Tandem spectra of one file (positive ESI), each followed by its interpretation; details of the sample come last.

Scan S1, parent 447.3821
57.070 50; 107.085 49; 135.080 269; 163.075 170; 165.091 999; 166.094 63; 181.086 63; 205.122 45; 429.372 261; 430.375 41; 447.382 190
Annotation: Composition C29H51O3+; not identified further. Likely class: Prenol lipids. (p = 1.00). Retention time: 10.4 min.
Assigned peaks: m/z 57.070 C4H9+; m/z 107.085 C8H11+; m/z 135.080 C9H11O+; m/z 163.075 C10H11O2+; m/z 165.091 C10H13O2+; m/z 181.086 C10H13O3+; m/z 205.122 C13H17O2+; m/z 429.372 C29H49O2+; m/z 447.382 C29H51O3+ (precursor)

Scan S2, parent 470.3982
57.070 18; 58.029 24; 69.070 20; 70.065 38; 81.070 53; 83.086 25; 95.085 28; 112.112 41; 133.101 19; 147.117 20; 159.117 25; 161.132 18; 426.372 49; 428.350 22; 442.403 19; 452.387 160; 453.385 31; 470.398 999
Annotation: Composition C31H52NO2+; not identified further. (p = 0.93). Retention time: 10.5 min.
Assigned peaks: m/z 57.070 C4H9+; m/z 58.029 C2H4NO+; m/z 69.070 C5H9+; m/z 70.065 C4H8N+; m/z 81.070 C6H9+; m/z 83.086 C6H11+; m/z 95.085 C7H11+; m/z 112.112 C7H14N+; m/z 133.101 C10H13+; m/z 147.117 C11H15+; m/z 159.117 C12H15+; m/z 161.132 C12H17+; m/z 426.372 C29H48NO+; m/z 442.403 C30H52NO+; m/z 452.387 C31H50NO+; m/z 470.398 C31H52NO2+ (precursor)

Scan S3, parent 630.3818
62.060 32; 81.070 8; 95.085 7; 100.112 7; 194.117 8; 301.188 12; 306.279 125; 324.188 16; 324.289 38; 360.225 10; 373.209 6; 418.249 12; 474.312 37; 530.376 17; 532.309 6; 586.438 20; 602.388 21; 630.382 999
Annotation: C31H53N5NaO7+; most likely C31H53N5O7 as [M+Na]+. No structure assigned. Likely class: Peptidomimetics. (p = 0.98). Retention time: 10.8 min.
Assigned peaks: m/z 62.060 C2H8NO+; m/z 81.070 C6H9+; m/z 95.085 C7H11+; m/z 100.112 C6H14N+; m/z 194.117 C11H16NO2+; m/z 301.188 C16H26N2NaO2+; m/z 306.279 C20H36NO+; m/z 324.289 C20H38NO2+; m/z 360.225 C18H31N3NaO3+; m/z 474.312 C30H40N3O2+; m/z 532.309 C25H43N5NaO6+; m/z 602.388 C30H53N5NaO6+; m/z 630.382 C31H53N5NaO7+ (precursor)
Chance of each structure for C31H53N5O7 [M+Na]+: CCC(C)C1N=C(O)C2CCCN2C(=O)C(CC(C)C)OC(=O)CCN=C(O)C(C)N(C)C(=O)C(C(C)CC)N(C)C1=O: 0.08; CCC(C)C1NC(=O)C2CCCN2C(=O)C(C(C)CC)OC(=O)CCNC(=O)C(C)N(C)C(=O)C(C(C)CC)N(C)C1=O: 0.05; something else: 0.87

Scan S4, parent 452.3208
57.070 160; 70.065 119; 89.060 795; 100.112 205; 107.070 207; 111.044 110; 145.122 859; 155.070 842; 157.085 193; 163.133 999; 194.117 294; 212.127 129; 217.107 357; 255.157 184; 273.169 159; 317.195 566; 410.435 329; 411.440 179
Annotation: Composition C22H46NO8+; not identified further. (p = 0.99). Retention time: 10.8 min.
Assigned peaks: m/z 57.070 C4H9+; m/z 89.060 C4H9O2+; m/z 107.070 C4H11O3+; m/z 111.044 C6H7O2+; m/z 145.122 C8H17O2+; m/z 155.070 C8H11O3+; m/z 157.085 C8H13O3+; m/z 163.133 C8H19O3+; m/z 194.117 C11H16NO2+; m/z 212.127 C11H18NO3+; m/z 217.107 C10H17O5+

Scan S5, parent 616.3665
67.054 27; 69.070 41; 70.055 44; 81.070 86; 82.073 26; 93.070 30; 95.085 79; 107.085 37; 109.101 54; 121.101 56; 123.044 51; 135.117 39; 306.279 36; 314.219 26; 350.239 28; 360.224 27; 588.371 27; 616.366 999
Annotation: C30H51N5NaO7+; most likely C30H51N5O7 as [M+Na]+. No structure assigned. Likely class: Peptidomimetics. Another ion of the same compound would help confirm this. (p = 0.91). Retention time: 10.8 min.
Assigned peaks: m/z 67.054 C5H7+; m/z 69.070 C5H9+; m/z 81.070 C6H9+; m/z 93.070 C7H9+; m/z 95.085 C7H11+; m/z 107.085 C8H11+; m/z 109.101 C8H13+; m/z 121.101 C9H13+; m/z 123.044 C7H7O2+; m/z 135.117 C10H15+; m/z 306.279 C20H36NO+; m/z 350.239 C14H32N5O5+; m/z 588.371 C29H51N5NaO6+; m/z 616.366 C30H51N5NaO7+ (precursor)

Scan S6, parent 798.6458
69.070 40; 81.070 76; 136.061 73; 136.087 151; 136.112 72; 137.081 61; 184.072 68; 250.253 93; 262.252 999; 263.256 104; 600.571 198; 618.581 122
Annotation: C46H88NO9+; most likely C46H87NO9 as [M+H]+. No structure assigned. Likely class: Sphingolipids. (p = 0.99). Retention time: 11.3 min.
Assigned peaks: m/z 69.070 C5H9+; m/z 81.070 C6H9+; m/z 136.112 C9H14N+; m/z 137.081 C5H13O4+; m/z 250.253 C17H32N+; m/z 262.252 C18H32N+; m/z 600.571 C40H74NO2+; m/z 618.581 C40H76NO3+

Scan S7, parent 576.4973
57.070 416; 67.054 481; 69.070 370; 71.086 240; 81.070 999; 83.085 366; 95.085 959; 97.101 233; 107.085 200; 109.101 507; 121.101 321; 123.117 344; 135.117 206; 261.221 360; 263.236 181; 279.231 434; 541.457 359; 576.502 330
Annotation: C36H66NO4+; most likely C36H62O4 as [M+NH4]+. No structure assigned. (p = 0.81). Retention time: 11.4 min.
Assigned peaks: m/z 57.070 C4H9+; m/z 67.054 C5H7+; m/z 69.070 C5H9+; m/z 71.086 C5H11+; m/z 81.070 C6H9+; m/z 83.085 C6H11+; m/z 95.085 C7H11+; m/z 97.101 C7H13+; m/z 107.085 C8H11+; m/z 109.101 C8H13+; m/z 121.101 C9H13+; m/z 123.117 C9H15+; m/z 135.117 C10H15+; m/z 261.221 C18H29O+; m/z 263.236 C18H31O+; m/z 279.231 C18H31O2+; m/z 576.502 C36H66NO4+ (precursor)

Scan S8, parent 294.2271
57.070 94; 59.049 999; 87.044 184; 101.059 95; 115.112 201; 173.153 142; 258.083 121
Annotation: C14H32NO5+; most likely C14H28O5 as [M+NH4]+. No structure assigned. (p = 0.95). Retention time: 11.5 min.
Assigned peaks: m/z 57.070 C4H9+; m/z 59.049 C3H7O+; m/z 87.044 C4H7O2+; m/z 101.059 C5H9O2+; m/z 115.112 C7H15O+; m/z 173.153 C10H21O2+

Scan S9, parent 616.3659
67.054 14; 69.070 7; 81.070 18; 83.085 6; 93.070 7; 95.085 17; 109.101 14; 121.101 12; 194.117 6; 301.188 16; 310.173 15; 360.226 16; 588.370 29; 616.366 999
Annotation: C30H51N5NaO7+; most likely C30H51N5O7 as [M+Na]+. No structure assigned. Likely class: Peptidomimetics. Another ion of the same compound would help confirm this. (p = 0.90). Retention time: 11.6 min.
Assigned peaks: m/z 67.054 C5H7+; m/z 69.070 C5H9+; m/z 81.070 C6H9+; m/z 83.085 C6H11+; m/z 93.070 C7H9+; m/z 95.085 C7H11+; m/z 109.101 C8H13+; m/z 121.101 C9H13+; m/z 194.117 C11H16NO2+; m/z 301.188 C16H26N2NaO2+; m/z 310.173 C13H25N3NaO4+; m/z 360.226 C18H31N3NaO3+; m/z 588.370 C29H51N5NaO6+; m/z 616.366 C30H51N5NaO7+ (precursor)

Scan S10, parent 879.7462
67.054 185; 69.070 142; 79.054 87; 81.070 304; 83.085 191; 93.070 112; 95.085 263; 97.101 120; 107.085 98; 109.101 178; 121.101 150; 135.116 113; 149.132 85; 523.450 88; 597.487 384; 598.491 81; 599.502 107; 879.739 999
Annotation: C57H99O6+; most likely C57H98O6 as [M+H]+. No structure assigned. (p = 0.93). Retention time: 11.8 min.
Assigned peaks: m/z 67.054 C5H7+; m/z 69.070 C5H9+; m/z 79.054 C6H7+; m/z 81.070 C6H9+; m/z 83.085 C6H11+; m/z 93.070 C7H9+; m/z 95.085 C7H11+; m/z 97.101 C7H13+; m/z 107.085 C8H11+; m/z 109.101 C8H13+; m/z 121.101 C9H13+; m/z 135.116 C10H15+; m/z 149.132 C11H17+; m/z 523.450 C36H59O2+; m/z 597.487 C39H65O4+; m/z 599.502 C39H67O4+; m/z 879.739 C57H99O6+ (precursor)

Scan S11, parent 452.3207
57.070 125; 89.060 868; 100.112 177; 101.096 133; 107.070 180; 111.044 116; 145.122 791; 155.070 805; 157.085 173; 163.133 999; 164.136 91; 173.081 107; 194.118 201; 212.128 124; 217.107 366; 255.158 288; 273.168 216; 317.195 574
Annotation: Composition C22H46NO8+; not identified further. (p = 1.00). Retention time: 11.8 min.
Assigned peaks: m/z 57.070 C4H9+; m/z 89.060 C4H9O2+; m/z 101.096 C6H13O+; m/z 107.070 C4H11O3+; m/z 111.044 C6H7O2+; m/z 145.122 C8H17O2+; m/z 155.070 C8H11O3+; m/z 157.085 C8H13O3+; m/z 163.133 C8H19O3+; m/z 173.081 C8H13O4+; m/z 194.118 C11H16NO2+; m/z 212.128 C11H18NO3+; m/z 217.107 C10H17O5+

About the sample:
Organism: Alternaria
Acquired on: Q Exactive
Preparation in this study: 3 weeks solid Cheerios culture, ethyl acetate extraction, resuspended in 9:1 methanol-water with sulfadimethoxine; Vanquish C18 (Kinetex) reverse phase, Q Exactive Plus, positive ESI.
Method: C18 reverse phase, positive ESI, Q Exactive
Time: 3 weeks
Material: fungal culture extract
Extract: ethyl acetate
Data set: Chemical and Genetic Fungal Diversity
Keywords: LCMS, ALTERNARIA
Accession: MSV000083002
